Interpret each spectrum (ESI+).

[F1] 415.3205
mz[81.070]=202
mz[93.070]=88 C7H9+
mz[95.086]=172 C7H11+
mz[101.061]=68
mz[105.070]=61 C8H9+
mz[107.086]=341 C8H11+
mz[109.101]=386 C8H13+
mz[119.086]=85 C9H11+
mz[121.102]=96 C9H13+
mz[131.086]=66 C10H11+
mz[133.102]=85 C10H13+
mz[145.102]=251 C11H13+
mz[147.118]=192 C11H15+
mz[157.102]=96
mz[159.118]=272 C12H15+
mz[161.134]=68 C12H17+
mz[171.117]=92 C13H15+
mz[173.133]=171 C13H17+
mz[185.133]=82 C14H17+
mz[197.134]=84
mz[213.164]=60 C16H21+
mz[253.197]=214
mz[271.206]=234 C19H27O+
mz[325.255]=73
mz[379.303]=241
mz[397.311]=507 C27H41O2+ (H2O lost)
mz[398.312]=62
mz[415.322]=1000 precursor
Assignment: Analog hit: 5beta-Bufol | CC(CCCC(C)(O)CO)C1CCC2C3C(O)CC4CC(O)CCC4(C)C3CC(O)C12C | [M+H-2H2O]+ | delta -2.0157 | -H2. Ion formula C27H43O3+. The formula is firmer than the structure. Retention 3.6 min.

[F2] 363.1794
mz[107.086]=44 C8H11+
mz[121.102]=37
mz[147.117]=33
mz[217.086]=406 C13H13O3+
mz[229.086]=126 C14H13O3+
mz[299.163]=102 C19H23O3+ (CH2O2 + H2O lost)
mz[323.120]=30
mz[345.170]=1000 C20H25O5+ (H2O lost)
mz[345.207]=77
mz[346.175]=115
mz[363.179]=621 precursor
Assignment: Ion formula C20H27O6+; adduct and structure open. (p = 0.98). Retention 4.3 min.

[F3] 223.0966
mz[93.070]=62 C7H9+
mz[153.018]=1000 C7H5O4+ (C5H10 lost)
mz[163.076]=34
mz[171.029]=275
mz[177.091]=88 C11H13O2+ (CH2O2 lost)
mz[223.096]=404 precursor
Assignment: Ion C12H15O4+, likely [M+H]+ of C12H14O4; structure open. (p = 0.72). Retention 2.8 min.
Ranked candidates for C12H14O4 [M+H]+: 7-methyl-2-propyl-2,3-dihydropyrano[4,3-b]pyran-4,5-dione, CCCC1CC(=O)c2c(cc(C)oc2=O)O1 22% | 4-hydroxy-6-methyl-3-[(E)-4-methylpent-2-enoyl]pyran-2-one, Cc1cc(O)c(C(=O)C=CC(C)C)c(=O)o1 19% | 5,7-dihydroxy-2-propyl-2,3-dihydrochromen-4-one, CCCC1CC(=O)c2c(O)cc(O)cc2O1 7% | 3-hex-2-enoyl-4-hydroxy-6-methylpyran-2-one, CCCC=CC(=O)c1c(O)cc(C)oc1=O 4% | Cc1cc2c(c(=O)o1)C(=O)CC(C(C)C)O2 3% | something else 45%

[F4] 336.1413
mz[58.066]=311 C3H8N+
mz[91.054]=1000 C7H7+
mz[164.071]=30
mz[166.086]=30
mz[182.081]=116 C9H12NO3+
mz[210.112]=79 C11H16NO3+
mz[226.217]=171
mz[228.232]=194
mz[236.126]=71 C11H19NNaO3+
mz[244.227]=314
mz[318.133]=131 C15H21NNaO5+ (H2O lost)
mz[336.143]=945 precursor
Assignment: Ion formula C15H23NNaO6+; adduct and structure open. Another ion of the same compound would help confirm this. (p = 0.95). Retention 3.3 min.

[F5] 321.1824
mz[69.070]=32 C5H9+
mz[78.047]=27 C6H6+•
mz[81.070]=29 C6H9+
mz[91.910]=31
mz[93.070]=37 C7H9+
mz[93.091]=26
mz[95.086]=36 C7H11+
mz[105.070]=34 C8H9+
mz[155.086]=29 C12H11+
mz[159.117]=59 C12H15+
mz[181.154]=26
mz[299.062]=38
mz[321.183]=1000 precursor
Assignment: Ion formula C20H26NaO2+; adduct and structure open. Another ion of the same compound would help confirm this. (p = 0.96). Retention 5.9 min.

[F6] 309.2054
mz[55.055]=248 C4H7+
mz[67.055]=350 C5H7+
mz[69.070]=357 C5H9+
mz[79.055]=288 C6H7+
mz[81.070]=619 C6H9+
mz[83.049]=230 C5H7O+
mz[91.054]=343 C7H7+
mz[93.070]=636 C7H9+
mz[95.049]=245 C6H7O+
mz[95.086]=380 C7H11+
mz[107.049]=136 C7H7O+
mz[107.086]=329 C8H11+
mz[109.065]=261 C7H9O+
mz[111.044]=392 C6H7O2+
mz[119.086]=268 C9H11+
mz[121.065]=209 C8H9O+
mz[131.086]=207 C10H11+
mz[135.080]=264 C9H11O+
mz[139.075]=351 C8H11O2+
mz[147.080]=135 C10H11O+
mz[151.075]=298 C9H11O2+
mz[165.127]=291 C11H17O+
mz[167.070]=141
mz[207.138]=295
mz[245.190]=348 C17H25O+ (CH2O2 + H2O lost)
mz[273.185]=632 C18H25O2+ (2 H2O lost)
mz[291.195]=1000 C18H27O3+ (H2O lost)
mz[309.208]=251 precursor
Assignment: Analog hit: FA 18:2;O3 | [M+H-2H2O]+ | delta +15.9949 | +O. That gives C18H29O4+. The link is tentative. Retention 3.6 min.

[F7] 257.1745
mz[71.086]=147 C5H11+
mz[79.055]=408 C6H7+
mz[81.070]=99 C6H9+
mz[95.086]=226 C7H11+
mz[97.065]=447 C6H9O+
mz[97.101]=75 C7H13+
mz[99.081]=286 C6H11O+
mz[105.070]=107 C8H9+
mz[109.101]=146 C8H13+
mz[113.060]=305 C6H9O2+
mz[119.086]=129 C9H11+
mz[121.101]=88 C9H13+
mz[125.060]=141 C7H9O2+
mz[131.086]=86 C10H11+
mz[140.068]=285
mz[145.102]=84 C11H13+
mz[155.107]=131 C9H15O2+
mz[171.117]=75 C13H15+ (CH10O4 lost)
mz[173.133]=109 C13H17+ (CH8O4 lost)
mz[175.148]=129 C13H19+ (CH6O4 lost)
mz[179.143]=75 C12H19O+ (C2H6O3 lost)
mz[183.118]=264
mz[193.159]=1000 C13H21O+ (CH2O2 + H2O lost)
mz[211.148]=289
mz[221.154]=888 C14H21O2+ (2 H2O lost)
mz[222.158]=88
mz[239.162]=149
mz[239.183]=87
Assignment: Ion formula C14H25O4+; adduct and structure open. (p = 1.00). Retention 3.7 min.

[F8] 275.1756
mz[55.055]=32
mz[83.086]=88 C6H11+
mz[97.065]=46 C6H9O+
mz[120.081]=66 C8H10N+
mz[122.097]=161 C8H12N+
mz[126.092]=62 C7H12NO+
mz[131.086]=42 C10H11+
mz[133.102]=50 C10H13+
mz[150.092]=1000 C9H12NO+
mz[165.060]=33
mz[214.879]=34
mz[229.159]=50
mz[270.953]=36
mz[275.172]=79
Assignment: Tentative composition C16H23N2O2+. (p = 0.73). Retention 3.2 min.

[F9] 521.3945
mz[81.070]=301 C6H9+
mz[84.081]=1000 C5H10N+
mz[92.018]=61
mz[105.070]=107 C8H9+
mz[107.086]=71 C8H11+
mz[121.101]=89 C9H13+
mz[129.102]=724 C6H13N2O+
mz[130.086]=592 C6H12NO2+
mz[131.085]=71 C10H11+
mz[133.101]=65 C10H13+
mz[145.101]=73 C11H13+
mz[147.114]=398
mz[159.117]=151 C12H15+
mz[161.133]=80 C12H17+
mz[164.940]=76
mz[175.147]=83 C13H19+
mz[189.163]=66 C14H21+
mz[216.182]=66
mz[253.195]=123 C19H25+
mz[339.269]=92
mz[452.797]=77
mz[481.189]=140
mz[485.376]=110 C30H49N2O3+ (2 H2O lost)
mz[499.202]=86
mz[503.385]=341 C30H51N2O4+ (H2O lost)
mz[521.395]=294 precursor
Assignment: Ion C30H53N2O5+, likely [M+H]+ of C30H52N2O5; structure open. Likely class: Steroids and steroid derivatives. (p = 0.94). Retention 4.0 min.

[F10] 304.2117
mz[55.055]=27 C4H7+
mz[62.948]=16
mz[66.060]=17
mz[78.932]=24
mz[81.070]=39 C6H9+
mz[84.081]=40 C5H10N+
mz[91.055]=22 C7H7+
mz[100.076]=89 C5H10NO+
mz[101.060]=91 C5H9O2+
mz[112.076]=189 C6H10NO+
mz[130.086]=116 C6H12NO2+
mz[133.101]=22 C10H13+
mz[135.115]=22
mz[144.102]=23 C7H14NO2+
mz[151.112]=112 C10H15O+
mz[166.843]=20
mz[168.138]=44 C10H18NO+
mz[226.018]=25
mz[250.181]=161 C15H24NO2+ (3 H2O lost)
mz[286.202]=258 C15H28NO4+ (H2O lost)
mz[304.212]=1000 precursor
Assignment: Ion C15H30NO5+, likely [M+H]+ of C15H29NO5; structure open. (p = 0.98). Retention 2.7 min.

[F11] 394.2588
mz[67.055]=73 C5H7+
mz[97.859]=57
mz[121.101]=69 C9H13+
mz[124.090]=70
mz[161.177]=68
mz[187.148]=65 C14H19+
mz[209.253]=71
mz[285.184]=1000 C19H25O2+
mz[303.195]=148 C19H27O3+ (C3H9NO2 lost)
mz[313.181]=132 C20H25O3+ (C2H11NO2 lost)
mz[331.191]=347 C20H27O4+ (C2H9NO lost)
mz[349.202]=301 C20H29O5+ (C2H7N lost)
mz[353.171]=626
mz[394.261]=154 precursor
Assignment: Ion C22H36NO5+, likely [M+NH4]+ of C22H32O5; structure open. (p = 0.97). Retention 4.9 min.
Ranked candidates for C22H32O5 [M+NH4]+: CCOC1C=C(CCC2(C)C(C)CCC3(C)C(C(=O)O)=CCCC32)C(=O)O1 7% | CCOC1OC(=O)C2=C1C1(C)CCC3C(C)(C(=O)O)CCCC3(C)C1CC2 (in silico) 4% | CCOC12CC3C(CCC4C(C)(C(=O)O)CCCC34C)C(C)C1=CC(=O)O2 (in silico) 3% | something else 86%

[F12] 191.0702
mz[79.055]=46 C6H7+
mz[91.054]=53 C7H7+
mz[91.912]=46
mz[103.054]=58 C8H7+ (C3H4O3 lost)
mz[105.070]=134 C8H9+ (C3H2O3 lost)
mz[107.049]=58 C7H7O+ (C4H4O2 lost)
mz[107.086]=36 C8H11+ (C3O3 lost)
mz[117.070]=47 C9H9+ (C2H2O3 lost)
mz[131.049]=572 C9H7O+ (C2H4O2 lost)
mz[131.086]=285
mz[133.065]=52 C9H9O+ (C2H2O2 lost)
mz[145.065]=62 C10H9O+ (CH2O2 lost)
mz[145.101]=271
mz[149.060]=68 C9H9O2+ (C2H2O lost)
mz[155.087]=39
mz[163.112]=130
mz[164.108]=38
mz[167.977]=130
mz[173.097]=291
mz[191.070]=1000 precursor
Assignment: Ion formula C11H11O3+; adduct and structure open. (p = 1.00). Retention 2.8 min.
Ranked candidates for C11H12O4 [M+H-H2O]+: 5-(3,4-Dihydroxybenzyl)-4,5-dihydrofuran-2(3H)-one, O=C1CCC(Cc2ccc(O)c(O)c2)O1 22% | 3-phenylpentanedioic acid, O=C(O)CC(CC(=O)O)c1ccccc1 5% | something else 73%

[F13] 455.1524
mz[64.036]=32
mz[114.088]=31
mz[185.042]=409 C6H10NaO5+
mz[293.100]=57 C13H18NaO6+
mz[347.095]=1000 C12H20NaO10+
mz[348.099]=54
mz[401.975]=36
mz[455.152]=896 precursor
Assignment: Ion C19H28NaO11+, likely [M+Na]+ of C19H28O11; structure open. (p = 0.98). Retention 2.2 min.
Ranked candidates for C19H28O11 [M+Na]+: Cc1ccc(OC2OC(CO)C(O)C(O)C2OC2OC(CO)C(O)C(O)C2O)cc1 (in silico) 11% | OCC1OC(OC2C(CO)OC(OCc3ccccc3)C(O)C2O)C(O)C(O)C1O 5% | something else 84%

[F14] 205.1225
mz[65.003]=51 C4HO+
mz[81.070]=124 C6H9+
mz[91.055]=411 C7H7+
mz[91.912]=114
mz[105.070]=130 C8H9+
mz[107.049]=93 C7H7O+ (C6H10O lost)
mz[109.064]=54 C7H9O+ (C6H8O lost)
mz[116.052]=55
mz[117.070]=133 C9H9+ (C4H8O2 lost)
mz[120.081]=74
mz[121.065]=229 C8H9O+ (C5H8O lost)
mz[126.056]=52
mz[131.086]=116 C10H11+ (C3H6O2 lost)
mz[138.055]=97
mz[145.101]=460 C11H13+ (C2H4O2 lost)
mz[149.096]=429 C10H13O+ (C3H4O lost)
mz[159.082]=88
mz[159.117]=545 C12H15+ (CH2O2 lost)
mz[163.113]=80 C11H15O+ (C2H2O lost)
mz[163.992]=75
mz[169.102]=358 C13H13+ (2 H2O lost)
mz[177.128]=250 C12H17O+ (CO lost)
mz[182.004]=75
mz[187.112]=400 C13H15O+ (H2O lost)
mz[205.123]=1000 precursor
Assignment: Precursor ion composition C13H17O2+; no structure assigned. Retention 3.0 min.

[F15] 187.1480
mz[80.928]=24
mz[81.071]=32 C6H9+
mz[83.086]=62 C6H11+
mz[88.022]=293
mz[107.085]=30 C8H11+ (C6H8 lost)
mz[109.102]=30 C8H13+ (C6H6 lost)
mz[131.086]=109 C10H11+ (C4H8 lost)
mz[145.101]=297 C11H13+ (C3H6 lost)
mz[159.118]=158 C12H15+ (C2H4 lost)
mz[172.126]=129 C13H16+•
mz[176.112]=26
mz[187.148]=1000 precursor
Assignment: Ion formula C14H19+; adduct and structure open. (p = 1.00). Retention 5.0 min.

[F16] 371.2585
mz[81.070]=241 C6H9+
mz[91.912]=90
mz[93.070]=73 C7H9+
mz[95.086]=142 C7H11+
mz[107.086]=228 C8H11+
mz[109.101]=143 C8H13+
mz[119.086]=113 C9H11+
mz[121.101]=126 C9H13+
mz[133.102]=123 C10H13+
mz[145.101]=133 C11H13+
mz[147.117]=285 C11H15+
mz[149.133]=76 C11H17+
mz[157.102]=315 C12H13+
mz[159.117]=346 C12H15+
mz[171.117]=99 C13H15+
mz[175.111]=77
mz[183.116]=73 C14H15+
mz[185.132]=68 C14H17+
mz[187.148]=90 C14H19+
mz[197.133]=90 C15H17+
mz[229.159]=93
mz[253.196]=100
mz[317.228]=72
mz[335.236]=336 C24H31O+ (2 H2O lost)
mz[353.248]=877 C24H33O2+ (H2O lost)
mz[354.253]=83
mz[360.914]=68
mz[371.258]=1000 precursor
Assignment: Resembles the [M+H-H2O]+ spectrum of Deoxycholic acid (CC(CCC(=O)O)C1CCC2C3CCC4CC(O)CCC4(C)C3CC(O)C12C, m/z 375.2894); the precursor differs by -H4. Ion formula C24H35O3+. The scaffold is a hypothesis. Retention 4.7 min.

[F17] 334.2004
mz[67.055]=38
mz[81.070]=82 C6H9+
mz[86.921]=34
mz[91.054]=84 C7H7+
mz[133.102]=47 C10H13+
mz[147.117]=46 C11H15+
mz[149.068]=32
mz[169.101]=39
mz[173.132]=45 C13H17+
mz[210.113]=69 C11H16NO3+
mz[227.167]=54
mz[252.175]=152 C18H22N+ (CH6O4 lost)
mz[270.185]=208 C18H24NO+ (CH2O2 + H2O lost)
mz[288.205]=45
mz[298.147]=51
mz[298.180]=1000 C19H24NO2+ (2 H2O lost)
mz[298.212]=57
mz[299.186]=51
mz[316.191]=312 C19H26NO3+ (H2O lost)
mz[334.202]=973 precursor
Assignment: Ion C19H28NO4+, likely [M+H]+ of C19H27NO4; structure open. (p = 0.77). Retention 3.1 min.
Ranked candidates for C19H27NO4 [M+H]+: Drotebanol, COc1ccc2c(c1OC)C13CCN(C)C(C2)C1(O)CCC(O)C3 31% | something else 69%

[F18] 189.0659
mz[91.054]=33
mz[105.070]=68 C8H9+ (C2N2O2 lost)
mz[117.070]=37
mz[128.062]=81
mz[129.070]=39
mz[133.101]=35
mz[143.086]=141
mz[145.101]=39
mz[147.080]=34
mz[161.096]=77
mz[161.133]=31
mz[162.055]=1000 C9H8NO2+ (HCN lost)
mz[171.081]=106
mz[189.067]=320 precursor
Assignment: Ion C10H9N2O2+, likely [M+H]+ of C10H8N2O2; structure open. (p = 0.96). Retention 3.4 min.
Ranked candidates for C10H8N2O2 [M+H]+: 4-oxo-1H-quinoline-2-carboxamide, NC(=O)c1cc(=O)c2ccccc2[nH]1 9% | 8-hydroxyquinoline-2-carboxamide, NC(=O)c1ccc2cccc(O)c2n1 7% | something else 84%

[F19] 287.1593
mz[61.040]=60
mz[85.040]=1000 C3H5N2O+
mz[99.055]=64 C4H7N2O+
mz[139.112]=51 C9H15O+
mz[149.096]=32
mz[185.117]=72 C10H17O3+
mz[209.131]=176
mz[227.139]=83 C11H19N2O3+ (C2H4O2 lost)
mz[251.139]=161 C13H19N2O3+ (2 H2O lost)
mz[269.149]=118 C13H21N2O4+ (H2O lost)
mz[287.160]=634 precursor
Assignment: Ion C13H23N2O5+, likely [M+H]+ of C13H22N2O5; structure open. (p = 0.80). Retention 2.6 min.
Ranked candidates for C13H22N2O5 [M+H]+: O=C(O)CCCCCCCC(C(=O)O)C1CNC(=O)N1 (in silico) 13% | something else 87%

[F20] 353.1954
mz[81.070]=97 C6H9+
mz[93.070]=45 C7H9+
mz[95.086]=87 C7H11+
mz[96.896]=44
mz[105.070]=55 C8H9+
mz[107.086]=438 C8H11+
mz[109.101]=55 C8H13+
mz[119.086]=44 C9H11+
mz[121.101]=98 C9H13+
mz[141.091]=58 C8H13O2+
mz[145.102]=100 C11H13+
mz[149.096]=84 C10H13O+
mz[154.095]=41
mz[159.117]=67 C12H15+
mz[161.133]=51 C12H17+
mz[167.107]=1000 C10H15O2+
mz[168.111]=55
mz[183.119]=66
mz[197.133]=93
mz[198.062]=48
mz[252.186]=46
mz[271.170]=62 C18H23O2+ (CH6O4 lost)
mz[289.179]=159 C18H25O3+ (CH2O2 + H2O lost)
mz[291.196]=53 C18H27O3+ (CH2O3 lost)
mz[307.190]=225 C18H27O4+ (CH2O2 lost)
mz[313.132]=50
mz[335.185]=77 C19H27O5+ (H2O lost)
mz[353.193]=275 precursor
Assignment: Ion C19H29O6+, likely [M+H]+ of C19H28O6; structure open. (p = 0.83). Retention 3.7 min.

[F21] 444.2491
mz[83.086]=35
mz[89.060]=161
mz[122.097]=40
mz[126.091]=36
mz[133.086]=45
mz[134.060]=42 C8H8NO+
mz[152.071]=204 C8H10NO2+
mz[154.087]=35
mz[168.103]=32
mz[227.119]=39
mz[229.133]=125 C14H17N2O+
mz[283.146]=42
mz[301.154]=1000 C17H21N2O3+
mz[302.158]=111
mz[311.977]=33
mz[426.239]=44 C24H32N3O4+ (H2O lost)
mz[444.249]=415 precursor
Assignment: Ion formula C24H34N3O5+; adduct and structure open. (p = 0.93). Retention 3.4 min.

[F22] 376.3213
mz[58.066]=224 C3H8N+
mz[72.978]=33
mz[81.070]=46 C6H9+
mz[91.054]=672 C7H7+
mz[96.044]=363 C5H6NO+
mz[107.086]=36 C8H11+
mz[284.258]=400 C17H34NO2+ (C7H8 lost)
mz[357.273]=63
mz[376.322]=1000 precursor
Assignment: Ion C24H42NO2+, likely [M]+ of C24H42NO2; structure open. Likely class: Benzene and substituted derivatives. (p = 0.95). Retention 5.8 min.
Ranked candidates for C24H42NO2 [M]+: C[N+](C)(CCCCCCCCCCCCCCC(=O)O)Cc1ccccc1 (in silico) 18% | something else 82%

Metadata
Sample origin: Rattus norvegicus
MS platform: Q Exactive
Preparation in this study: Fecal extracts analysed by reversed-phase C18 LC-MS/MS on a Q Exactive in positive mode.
Run details: material: feces; setting: normal light-dark cycle; treatment: prebiotic diet
Data set: ONR Primary - Rat - fecal
Tags: ONR, Stool, metabolomics, sleep, GNPS
